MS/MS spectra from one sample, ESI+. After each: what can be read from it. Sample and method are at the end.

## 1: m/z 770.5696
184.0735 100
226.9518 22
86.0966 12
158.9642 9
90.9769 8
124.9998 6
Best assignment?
Level 4: C43H81NO8P+. Eluted at 7.7 min.
Peak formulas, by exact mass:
  184.0735: C5H15NO4P+
  124.9998: C2H6O4P+
  86.0966: C5H12N+

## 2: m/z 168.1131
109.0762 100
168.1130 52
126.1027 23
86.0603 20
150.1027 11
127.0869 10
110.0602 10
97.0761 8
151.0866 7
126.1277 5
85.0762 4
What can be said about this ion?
Likely formula C8H13N3O ([M+H]+, ion C8H14N3O+). Eluted at 7.7 min.
Peak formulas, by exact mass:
  168.1130: C8H14N3O+ precursor
  151.0866: C8H11N2O+
  150.1027: C8H12N3+
  127.0869: C6H11N2O+
  126.1027: C6H12N3+
  110.0602: C6H8NO+
  109.0762: C6H9N2+
  97.0761: C5H9N2+
  86.0603: C4H8NO+
  85.0762: C4H9N2+

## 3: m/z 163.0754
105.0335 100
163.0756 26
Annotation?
Likely formula C10H10O2 ([M+H]+, ion C10H11O2+). Eluted at 5.3 min.
Peak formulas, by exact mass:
  163.0756: C10H11O2+ precursor
  105.0335: C7H5O+
Possible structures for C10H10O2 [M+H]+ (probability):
  32% Allyl benzoate, C=CCOC(=O)c1ccccc1
  23% Benzoylacetone, CC(=O)CC(=O)c1ccccc1
  15% 1-(7-methoxycyclohepta-1,3,4,6-tetraen-1-yl)ethanone, COC1=CC=C=CC=C1C(C)=O
  30% not listed

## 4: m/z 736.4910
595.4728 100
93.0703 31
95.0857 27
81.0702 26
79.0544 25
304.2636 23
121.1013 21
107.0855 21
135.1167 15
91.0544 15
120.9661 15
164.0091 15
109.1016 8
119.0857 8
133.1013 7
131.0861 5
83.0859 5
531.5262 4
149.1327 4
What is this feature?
Lipid: PE 36:6 (C41H70NO8P, [M+H]+). Eluted at 7.7 min.
Peak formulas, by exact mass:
  595.4728: C39H63O4+
  304.2636: C20H34NO+
  149.1327: C11H17+
  135.1167: C10H15+
  133.1013: C10H13+
  131.0861: C10H11+
  121.1013: C9H13+
  119.0857: C9H11+
  109.1016: C8H13+
  107.0855: C8H11+
  95.0857: C7H11+
  93.0703: C7H9+
  91.0544: C7H7+
  83.0859: C6H11+
  81.0702: C6H9+
  79.0544: C6H7+

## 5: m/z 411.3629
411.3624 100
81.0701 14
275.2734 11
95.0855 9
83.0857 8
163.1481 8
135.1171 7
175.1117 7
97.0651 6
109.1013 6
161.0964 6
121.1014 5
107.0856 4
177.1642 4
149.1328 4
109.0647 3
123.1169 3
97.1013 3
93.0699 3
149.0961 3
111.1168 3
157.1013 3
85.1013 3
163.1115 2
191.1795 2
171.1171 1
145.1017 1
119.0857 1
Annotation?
Likely formula C29H46O ([M+H]+, ion C29H47O+). Eluted at 7.2 min.
Peak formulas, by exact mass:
  411.3624: C29H47O+ precursor
  275.2734: C20H35+
  191.1795: C14H23+
  177.1642: C13H21+
  175.1117: C12H15O+
  171.1171: C13H15+
  163.1481: C12H19+
  163.1115: C11H15O+
  161.0964: C11H13O+
  157.1013: C12H13+
  149.1328: C11H17+
  149.0961: C10H13O+
  145.1017: C11H13+
  135.1171: C10H15+
  123.1169: C9H15+
  121.1014: C9H13+
  119.0857: C9H11+
  111.1168: C8H15+
  109.1013: C8H13+
  109.0647: C7H9O+
  107.0856: C8H11+
  97.1013: C7H13+
  97.0651: C6H9O+
  95.0855: C7H11+
  93.0699: C7H9+
  85.1013: C6H13+
  83.0857: C6H11+
  81.0701: C6H9+
Possible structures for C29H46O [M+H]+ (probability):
  40% Stigmasta-4,6-dien-3-one, CCC(CCC(C)C1CCC2C3C=CC4=CC(=O)CCC4(C)C3CCC12C)C(C)C
  6% Stigmasta-3,5-dien-7-one, CCC(CCC(C)C1CCC2C3C(=O)C=C4C=CCCC4(C)C3CCC12C)C(C)C
  4% CCC(CCC(C)C1CCC2C3CC(=O)C4=CC=CCC4(C)C3CCC12C)C(C)C
  50% not listed

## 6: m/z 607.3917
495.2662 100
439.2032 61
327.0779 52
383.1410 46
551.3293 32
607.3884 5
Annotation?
Likely formula C38H55O4P ([M+H]+, ion C38H56O4P+). Likely class: Organic phosphoric acids and derivatives. Eluted at 6.7 min.
Peak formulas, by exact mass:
  607.3884: C38H56O4P+ precursor
  551.3293: C34H48O4P+
  495.2662: C30H40O4P+
  439.2032: C26H32O4P+
  383.1410: C22H24O4P+
  327.0779: C18H16O4P+
Possible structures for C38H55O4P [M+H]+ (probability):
  15% CC(C)(C)c1ccc(OP(=O)(Oc2ccc(C(C)(C)C)cc2C(C)(C)C)Oc2ccc(C(C)(C)C)cc2C(C)(C)C)cc1 (in silico)
  14% (2-tert-butylphenyl) bis(2,4-ditert-butylphenyl) phosphate, CC(C)(C)c1ccc(OP(=O)(Oc2ccccc2C(C)(C)C)Oc2ccc(C(C)(C)C)cc2C(C)(C)C)c(C(C)(C)C)c1
  71% not listed

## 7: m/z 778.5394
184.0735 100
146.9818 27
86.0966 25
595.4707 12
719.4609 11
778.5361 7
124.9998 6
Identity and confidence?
Ion formula C42H78NNaO8P+; adduct and structure open. Eluted at 5.1 min.
Peak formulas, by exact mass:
  778.5361: C42H78NNaO8P+ precursor
  719.4609: C39H69NaO8P+
  146.9818: C2H5NaO4P+
  86.0966: C5H12N+

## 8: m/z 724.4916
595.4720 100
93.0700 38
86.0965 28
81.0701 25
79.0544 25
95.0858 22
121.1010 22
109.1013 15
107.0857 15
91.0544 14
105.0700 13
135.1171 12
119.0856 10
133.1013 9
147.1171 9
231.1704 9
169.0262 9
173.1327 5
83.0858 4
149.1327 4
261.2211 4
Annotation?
Ion formula C38H72NNaO8P+; adduct and structure open. This ion alone may not settle the call. Eluted at 6.0 min.
Peak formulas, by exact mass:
  261.2211: C18H29O+
  173.1327: C13H17+
  149.1327: C11H17+
  147.1171: C11H15+
  135.1171: C10H15+
  133.1013: C10H13+
  121.1010: C9H13+
  119.0856: C9H11+
  109.1013: C8H13+
  107.0857: C8H11+
  105.0700: C8H9+
  95.0858: C7H11+
  93.0700: C7H9+
  91.0544: C7H7+
  86.0965: C5H12N+
  83.0858: C6H11+
  81.0701: C6H9+
  79.0544: C6H7+

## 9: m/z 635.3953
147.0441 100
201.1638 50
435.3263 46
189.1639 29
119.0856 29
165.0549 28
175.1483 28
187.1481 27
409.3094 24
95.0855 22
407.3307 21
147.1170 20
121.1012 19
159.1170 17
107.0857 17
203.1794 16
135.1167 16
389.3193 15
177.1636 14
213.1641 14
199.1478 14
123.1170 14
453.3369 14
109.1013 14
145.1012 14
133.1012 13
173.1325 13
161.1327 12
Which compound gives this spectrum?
Likely formula C39H54O7 ([M+H]+, ion C39H55O7+). Eluted at 5.2 min.
Peak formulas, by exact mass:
  453.3369: C30H45O3+
  435.3263: C30H43O2+
  409.3094: C28H41O2+
  407.3307: C29H43O+
  389.3193: C29H41+
  213.1641: C16H21+
  203.1794: C15H23+
  201.1638: C15H21+
  199.1478: C15H19+
  189.1639: C14H21+
  187.1481: C14H19+
  177.1636: C13H21+
  175.1483: C13H19+
  173.1325: C13H17+
  165.0549: C9H9O3+
  161.1327: C12H17+
  159.1170: C12H15+
  147.1170: C11H15+
  147.0441: C9H7O2+
  145.1012: C11H13+
  135.1167: C10H15+
  133.1012: C10H13+
  123.1170: C9H15+
  121.1012: C9H13+
  119.0856: C9H11+
  109.1013: C8H13+
  107.0857: C8H11+
  95.0855: C7H11+

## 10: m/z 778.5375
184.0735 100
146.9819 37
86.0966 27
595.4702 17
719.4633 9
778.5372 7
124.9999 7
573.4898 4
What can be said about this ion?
Ion formula C42H78NNaO8P+; adduct and structure open. Likely class: Glycerophospholipids. Eluted at 7.7 min.
Peak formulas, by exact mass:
  778.5372: C42H78NNaO8P+ precursor
  719.4633: C39H69NaO8P+
  573.4898: C37H65O4+
  146.9819: C2H5NaO4P+
  86.0966: C5H12N+

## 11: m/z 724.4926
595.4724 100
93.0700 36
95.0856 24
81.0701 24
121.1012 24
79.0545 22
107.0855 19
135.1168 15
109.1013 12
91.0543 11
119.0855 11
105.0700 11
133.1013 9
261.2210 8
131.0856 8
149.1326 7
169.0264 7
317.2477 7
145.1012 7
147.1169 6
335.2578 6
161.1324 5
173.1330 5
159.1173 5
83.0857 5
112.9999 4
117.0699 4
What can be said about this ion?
Ion formula C38H72NNaO8P+; adduct and structure open. This ion alone may not settle the call. Eluted at 5.5 min.
Peak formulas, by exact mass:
  335.2578: C21H35O3+
  317.2477: C21H33O2+
  261.2210: C18H29O+
  173.1330: C13H17+
  161.1324: C12H17+
  159.1173: C12H15+
  149.1326: C11H17+
  147.1169: C11H15+
  145.1012: C11H13+
  135.1168: C10H15+
  133.1013: C10H13+
  131.0856: C10H11+
  121.1012: C9H13+
  119.0855: C9H11+
  117.0699: C9H9+
  109.1013: C8H13+
  107.0855: C8H11+
  105.0700: C8H9+
  95.0856: C7H11+
  93.0700: C7H9+
  91.0543: C7H7+
  83.0857: C6H11+
  81.0701: C6H9+
  79.0545: C6H7+

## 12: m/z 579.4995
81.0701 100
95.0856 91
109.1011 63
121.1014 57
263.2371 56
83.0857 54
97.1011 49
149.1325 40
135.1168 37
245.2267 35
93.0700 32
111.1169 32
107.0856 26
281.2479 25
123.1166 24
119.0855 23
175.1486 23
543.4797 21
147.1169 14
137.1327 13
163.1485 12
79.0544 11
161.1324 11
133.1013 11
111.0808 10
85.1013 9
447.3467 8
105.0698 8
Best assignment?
Ion formula C36H67O5+; adduct and structure open. This ion alone may not settle the call. Eluted at 6.4 min.
Peak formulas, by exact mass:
  543.4797: C36H63O3+
  281.2479: C18H33O2+
  263.2371: C18H31O+
  245.2267: C18H29+
  175.1486: C13H19+
  163.1485: C12H19+
  161.1324: C12H17+
  149.1325: C11H17+
  147.1169: C11H15+
  137.1327: C10H17+
  135.1168: C10H15+
  133.1013: C10H13+
  123.1166: C9H15+
  121.1014: C9H13+
  119.0855: C9H11+
  111.1169: C8H15+
  111.0808: C7H11O+
  109.1011: C8H13+
  107.0856: C8H11+
  105.0698: C8H9+
  97.1011: C7H13+
  95.0856: C7H11+
  93.0700: C7H9+
  85.1013: C6H13+
  83.0857: C6H11+
  81.0701: C6H9+
  79.0544: C6H7+

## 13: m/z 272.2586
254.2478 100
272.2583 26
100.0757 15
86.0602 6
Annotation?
Likely formula C16H33NO2 ([M+H]+, ion C16H34NO2+). Eluted at 4.5 min.
Peak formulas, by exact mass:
  272.2583: C16H34NO2+ precursor
  254.2478: C16H32NO+
  100.0757: C5H10NO+
  86.0602: C4H8NO+
Possible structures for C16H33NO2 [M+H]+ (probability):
  11% CCCCCCCCCCCCN1CCOC(O)C1 (in silico)
  89% not listed

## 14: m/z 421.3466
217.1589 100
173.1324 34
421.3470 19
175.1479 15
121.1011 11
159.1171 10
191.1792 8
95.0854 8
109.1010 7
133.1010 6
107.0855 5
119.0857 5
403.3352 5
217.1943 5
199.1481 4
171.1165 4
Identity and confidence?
Ion formula C30H45O+; adduct and structure open. Eluted at 6.3 min.
Peak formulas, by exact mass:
  421.3470: C30H45O+ precursor
  403.3352: C30H43+
  217.1943: C16H25+
  217.1589: C15H21O+
  199.1481: C15H19+
  191.1792: C14H23+
  175.1479: C13H19+
  173.1324: C13H17+
  171.1165: C13H15+
  159.1171: C12H15+
  133.1010: C10H13+
  121.1011: C9H13+
  119.0857: C9H11+
  109.1010: C8H13+
  107.0855: C8H11+
  95.0854: C7H11+

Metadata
Organism or sample type: Cucumis melo
MS platform: Q Exactive
Study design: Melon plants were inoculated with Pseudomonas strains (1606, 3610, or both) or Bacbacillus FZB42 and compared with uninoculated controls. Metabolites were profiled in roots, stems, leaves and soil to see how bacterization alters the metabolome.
Treatment: Pseudomonas 1606 and 3610 together
Material: root
Title: bacterized plants
Accession: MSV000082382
